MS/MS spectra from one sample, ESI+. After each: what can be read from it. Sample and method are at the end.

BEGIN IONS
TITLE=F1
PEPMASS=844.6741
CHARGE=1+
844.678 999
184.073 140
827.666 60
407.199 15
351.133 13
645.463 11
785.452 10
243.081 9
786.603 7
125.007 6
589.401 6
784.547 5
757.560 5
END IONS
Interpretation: Level 3: PC 40:1 | C48H94NO8P | [M+H]+. Sum composition; the individual chains are not resolved. RT 8.6 min.
Peaks: m/z 184.073 C5H15NO4P+ | m/z 786.603 C44H85NO8P+ | m/z 844.678 C48H95NO8P+ (precursor)

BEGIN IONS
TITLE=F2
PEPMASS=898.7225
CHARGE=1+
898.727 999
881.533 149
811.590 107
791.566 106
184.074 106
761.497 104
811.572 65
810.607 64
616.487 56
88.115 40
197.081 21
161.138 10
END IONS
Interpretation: phosphatidylcholine; PC 44:2; C52H100NO8P; [M+H]+. Sum composition; the individual chains are not resolved. RT 8.9 min.
Peaks: m/z 184.074 C5H15NO4P+ | m/z 197.081 C10H13O4+ | m/z 898.727 C52H101NO8P+ (precursor)

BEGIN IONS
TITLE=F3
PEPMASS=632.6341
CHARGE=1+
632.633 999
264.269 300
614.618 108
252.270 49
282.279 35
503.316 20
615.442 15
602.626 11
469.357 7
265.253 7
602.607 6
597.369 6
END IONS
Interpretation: The ion is C42H82NO2+. (p = 1.00). RT 8.9 min.
Peaks: m/z 252.270 C17H34N+ | m/z 264.269 C18H34N+ | m/z 282.279 C18H36NO+ | m/z 632.633 C42H82NO2+ (precursor)

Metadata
Run type: pooled QC
Method: positive mode
Title: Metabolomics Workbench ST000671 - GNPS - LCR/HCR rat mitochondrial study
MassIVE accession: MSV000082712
